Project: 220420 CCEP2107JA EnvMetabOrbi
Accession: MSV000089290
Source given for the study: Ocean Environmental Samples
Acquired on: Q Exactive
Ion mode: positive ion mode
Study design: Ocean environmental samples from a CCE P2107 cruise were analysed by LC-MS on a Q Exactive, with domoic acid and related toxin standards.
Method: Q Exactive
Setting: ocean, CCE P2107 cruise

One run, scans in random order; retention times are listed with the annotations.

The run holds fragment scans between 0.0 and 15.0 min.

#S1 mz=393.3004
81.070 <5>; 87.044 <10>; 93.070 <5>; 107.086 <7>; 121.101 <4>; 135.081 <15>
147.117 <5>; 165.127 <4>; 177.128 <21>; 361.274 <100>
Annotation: Composition C24H41O4+; not identified further. Retention time: 11.2 min.
Fragment ions: 361.274: C23H37O3+; 177.128: C12H17O+; 165.127: C11H17O+; 147.117: C11H15+; 135.081: C9H11O+; 107.086: C8H11+; 93.070: C7H9+; 87.044: C4H7O2+; 81.070: C6H9+

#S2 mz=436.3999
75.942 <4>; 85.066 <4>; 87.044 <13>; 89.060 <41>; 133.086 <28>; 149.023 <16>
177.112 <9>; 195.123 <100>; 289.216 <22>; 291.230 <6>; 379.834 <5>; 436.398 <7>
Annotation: Ion C24H54NO5+, likely [M+NH4]+ of C24H50O5; structure open. Class: Organooxygen compounds. Retention time: 11.1 min.
Fragment ions: 436.398: C24H54NO5+ (precursor); 195.123: C8H19O5+; 87.044: C4H7O2+
Structure candidates for C24H50O5 [M+NH4]+, most likely first: 2-[2-[2-(2-hexadecoxyethoxy)ethoxy]ethoxy]ethanol, CCCCCCCCCCCCCCCCOCCOCCOCCOCCO: 51%; something else: 49%

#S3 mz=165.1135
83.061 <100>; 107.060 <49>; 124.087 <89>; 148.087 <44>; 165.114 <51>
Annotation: Composition C8H13N4+; not identified further. Retention time: 13.0 min.
Fragment ions: 165.114: C8H13N4+ (precursor); 148.087: C8H10N3+; 124.087: C6H10N3+; 107.060: C6H7N2+; 83.061: C4H7N2+

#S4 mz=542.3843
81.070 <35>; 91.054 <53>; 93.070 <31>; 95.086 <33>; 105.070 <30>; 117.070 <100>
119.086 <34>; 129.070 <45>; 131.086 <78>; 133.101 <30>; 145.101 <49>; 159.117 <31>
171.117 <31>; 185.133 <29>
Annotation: Best ion formula, uncertain: C33H52NO5+. Retention time: 11.1 min.
Fragment ions: 185.133: C14H17+; 171.117: C13H15+; 159.117: C12H15+; 131.086: C10H11+; 129.070: C10H9+; 119.086: C9H11+; 117.070: C9H9+; 105.070: C8H9+; 95.086: C7H11+; 93.070: C7H9+; 91.054: C7H7+; 81.070: C6H9+

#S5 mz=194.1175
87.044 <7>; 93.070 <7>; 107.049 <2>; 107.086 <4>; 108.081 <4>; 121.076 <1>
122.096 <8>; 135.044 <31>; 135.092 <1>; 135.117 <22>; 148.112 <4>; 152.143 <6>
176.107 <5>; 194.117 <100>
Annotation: Ion C11H16NO2+, likely [M+H]+ of C11H15NO2; structure open. Retention time: 13.0 min.
Fragment ions: 194.117: C11H16NO2+ (precursor); 176.107: C11H14NO+; 148.112: C10H14N+; 135.117: C10H15+; 135.044: C8H7O2+; 122.096: C8H12N+; 108.081: C7H10N+; 107.086: C8H11+; 107.049: C7H7O+; 93.070: C7H9+; 87.044: C4H7O2+

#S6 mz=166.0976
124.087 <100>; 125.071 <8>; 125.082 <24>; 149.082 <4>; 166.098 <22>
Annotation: Ion C8H12N3O+, likely [M+H]+ of C8H11N3O; structure open. Class: Organonitrogen compounds. Retention time: 12.0 min.
Fragment ions: 166.098: C8H12N3O+ (precursor); 125.071: C6H9N2O+; 124.087: C6H10N3+
Structure candidates for C8H11N3O [M+H]+, most likely first: N-(2,5-dimethylpyrimidin-4-yl)acetamide, CC(=O)Nc1nc(C)ncc1C (in silico): 8%; N-(2,6-dimethylpyrimidin-4-yl)acetamide, CC(=O)Nc1cc(C)nc(C)n1 (in silico): 6%; N-(4,6-dimethylpyrimidin-2-yl)acetamide, CC(=O)Nc1nc(C)cc(C)n1: 6%; something else: 80%

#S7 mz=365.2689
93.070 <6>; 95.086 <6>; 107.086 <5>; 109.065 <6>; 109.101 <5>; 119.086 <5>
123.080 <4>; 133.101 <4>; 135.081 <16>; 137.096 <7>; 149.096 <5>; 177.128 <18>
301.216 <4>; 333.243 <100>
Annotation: Composition C22H37O4+; not identified further. Retention time: 10.9 min.
Fragment ions: 333.243: C21H33O3+; 301.216: C20H29O2+; 177.128: C12H17O+; 149.096: C10H13O+; 137.096: C9H13O+; 135.081: C9H11O+; 123.080: C8H11O+; 119.086: C9H11+; 109.101: C8H13+; 109.065: C7H9O+; 107.086: C8H11+; 95.086: C7H11+; 93.070: C7H9+

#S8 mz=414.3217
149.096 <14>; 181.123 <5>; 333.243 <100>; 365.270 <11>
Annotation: Composition C23H44NO5+; not identified further. Retention time: 11.0 min.
Fragment ions: 365.270: C22H37O4+; 333.243: C21H33O3+; 181.123: C11H17O2+; 149.096: C10H13O+

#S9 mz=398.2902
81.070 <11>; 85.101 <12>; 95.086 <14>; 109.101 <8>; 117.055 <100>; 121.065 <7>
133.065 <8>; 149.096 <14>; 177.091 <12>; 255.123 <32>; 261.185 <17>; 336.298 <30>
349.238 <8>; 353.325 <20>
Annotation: Ion C22H40NO5+, likely [M+NH4]+ of C22H36O5; structure open. Retention time: 10.8 min.
Fragment ions: 349.238: C21H33O4+; 255.123: C13H19O5+; 177.091: C11H13O2+; 149.096: C10H13O+; 133.065: C9H9O+; 121.065: C8H9O+; 117.055: C5H9O3+; 109.101: C8H13+; 95.086: C7H11+; 85.101: C6H13+; 81.070: C6H9+

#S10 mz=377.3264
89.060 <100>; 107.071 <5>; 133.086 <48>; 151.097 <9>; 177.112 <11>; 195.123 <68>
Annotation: Ion C21H45O5+, likely [M+H]+ of C21H44O5; structure open. Class: Organooxygen compounds. Retention time: 10.9 min.
Fragment ions: 195.123: C8H19O5+; 151.097: C6H15O4+; 107.071: C4H11O3+
Structure candidates for C21H44O5 [M+H]+, most likely first: 2-[2-[2-(2-tridecoxyethoxy)ethoxy]ethoxy]ethanol, CCCCCCCCCCCCCOCCOCCOCCOCCO: 46%; 2-[2-[2-[2-(11-methyldodecoxy)ethoxy]ethoxy]ethoxy]ethanol, CC(C)CCCCCCCCCCOCCOCCOCCOCCO: 3%; something else: 51%

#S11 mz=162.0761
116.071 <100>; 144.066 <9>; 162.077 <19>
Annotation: Ion C6H12NO4+, likely [M+H]+ of C6H11NO4; structure open. Retention time: 13.0 min.
Fragment ions: 162.077: C6H12NO4+ (precursor); 144.066: C6H10NO3+; 116.071: C5H10NO2+

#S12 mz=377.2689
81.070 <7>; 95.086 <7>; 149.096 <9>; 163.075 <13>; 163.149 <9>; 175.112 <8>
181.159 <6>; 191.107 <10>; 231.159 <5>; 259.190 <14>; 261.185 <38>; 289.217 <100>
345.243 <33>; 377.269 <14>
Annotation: Ion C23H37O4+, likely [M+H]+ of C23H36O4; structure open. Retention time: 11.3 min.
Fragment ions: 377.269: C23H37O4+ (precursor); 345.243: C22H33O3+; 289.217: C19H29O2+; 261.185: C17H25O2+; 259.190: C14H27O4+; 231.159: C12H23O4+; 191.107: C12H15O2+; 181.159: C12H21O+; 175.112: C12H15O+; 163.149: C12H19+; 163.075: C10H11O2+; 149.096: C10H13O+; 95.086: C7H11+; 81.070: C6H9+

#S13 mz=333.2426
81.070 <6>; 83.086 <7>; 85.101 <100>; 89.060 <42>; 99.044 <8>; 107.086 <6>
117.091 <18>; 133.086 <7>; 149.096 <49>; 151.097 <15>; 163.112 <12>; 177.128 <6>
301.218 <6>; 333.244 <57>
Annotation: Composition C21H33O3+; not identified further. Retention time: 11.0 min.
Fragment ions: 333.244: C21H33O3+ (precursor); 177.128: C12H17O+; 163.112: C11H15O+; 149.096: C10H13O+; 117.091: C6H13O2+; 107.086: C8H11+; 99.044: C5H7O2+; 85.101: C6H13+; 83.086: C6H11+; 81.070: C6H9+

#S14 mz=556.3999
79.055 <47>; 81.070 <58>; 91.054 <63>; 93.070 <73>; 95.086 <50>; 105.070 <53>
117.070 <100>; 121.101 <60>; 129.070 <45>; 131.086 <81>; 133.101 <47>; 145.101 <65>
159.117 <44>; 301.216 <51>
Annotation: Best ion formula, uncertain: C34H54NO5+. Retention time: 10.8 min.
Fragment ions: 301.216: C20H29O2+; 159.117: C12H15+; 131.086: C10H11+; 129.070: C10H9+; 117.070: C9H9+; 105.070: C8H9+; 95.086: C7H11+; 93.070: C7H9+; 91.054: C7H7+; 81.070: C6H9+; 79.055: C6H7+

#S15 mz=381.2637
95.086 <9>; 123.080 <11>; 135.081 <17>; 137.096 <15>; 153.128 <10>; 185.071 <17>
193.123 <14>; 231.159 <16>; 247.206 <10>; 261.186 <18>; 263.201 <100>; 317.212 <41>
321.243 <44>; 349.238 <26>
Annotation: Composition C22H37O5+; not identified further. This ion alone may not settle the call. Retention time: 10.8 min.
Fragment ions: 349.238: C21H33O4+; 321.243: C20H33O3+; 317.212: C20H29O3+; 263.201: C17H27O2+; 261.186: C17H25O2+; 247.206: C17H27O+; 231.159: C12H23O4+; 193.123: C12H17O2+; 153.128: C10H17O+; 137.096: C9H13O+; 135.081: C9H11O+; 123.080: C8H11O+; 95.086: C7H11+

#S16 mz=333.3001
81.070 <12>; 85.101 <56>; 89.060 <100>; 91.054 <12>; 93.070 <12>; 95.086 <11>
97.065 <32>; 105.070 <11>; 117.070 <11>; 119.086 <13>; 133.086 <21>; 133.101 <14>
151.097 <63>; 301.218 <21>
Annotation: Ion C19H41O4+, likely [M+H]+ of C19H40O4; structure open. Class: Organooxygen compounds. Retention time: 10.8 min.
Fragment ions: 151.097: C6H15O4+; 119.086: C9H11+; 105.070: C8H9+; 97.065: C6H9O+; 95.086: C7H11+; 93.070: C7H9+; 91.054: C7H7+; 85.101: C6H13+; 81.070: C6H9+
Structure candidates for C19H40O4 [M+H]+, most likely first: 2-[2-(2-tridecoxyethoxy)ethoxy]ethanol, CCCCCCCCCCCCCOCCOCCOCCO: 51%; something else: 49%

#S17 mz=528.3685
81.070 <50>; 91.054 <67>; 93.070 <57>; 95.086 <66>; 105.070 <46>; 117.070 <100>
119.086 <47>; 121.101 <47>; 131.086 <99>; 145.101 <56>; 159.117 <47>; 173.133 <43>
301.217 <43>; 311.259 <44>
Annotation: Composition C32H50NO5+; not identified further. Retention time: 10.8 min.
Fragment ions: 311.259: C19H35O3+; 301.217: C20H29O2+; 173.133: C13H17+; 159.117: C12H15+; 131.086: C10H11+; 119.086: C9H11+; 117.070: C9H9+; 105.070: C8H9+; 95.086: C7H11+; 93.070: C7H9+; 91.054: C7H7+; 81.070: C6H9+

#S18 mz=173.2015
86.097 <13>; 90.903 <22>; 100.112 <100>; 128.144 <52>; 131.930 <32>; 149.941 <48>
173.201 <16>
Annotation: Ion C10H25N2+, likely [M+H]+ of C10H24N2; structure open. Class: Organonitrogen compounds. Retention time: 13.0 min.
Fragment ions: 173.201: C10H25N2+ (precursor); 128.144: C8H18N+; 100.112: C6H14N+; 86.097: C5H12N+

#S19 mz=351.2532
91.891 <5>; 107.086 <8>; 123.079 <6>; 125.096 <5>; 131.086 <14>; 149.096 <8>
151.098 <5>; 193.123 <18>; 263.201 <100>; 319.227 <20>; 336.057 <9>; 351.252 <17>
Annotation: Best ion formula, uncertain: C21H35O4+. Retention time: 11.1 min.
Fragment ions: 351.252: C21H35O4+ (precursor); 319.227: C20H31O3+; 263.201: C17H27O2+; 193.123: C12H17O2+; 149.096: C10H13O+; 131.086: C10H11+; 125.096: C8H13O+; 107.086: C8H11+
Structure candidates for C21H34O4 [M+H]+, most likely first: CCCC(=O)OC(OC(=O)CCC)C1CC=C(CCC=C(C)C)CC1: 28%; CCCC(=O)OC(C)C(C)(C(=O)O)C1CC=C(CCC=C(C)C)CC1: 3%; something else: 69%
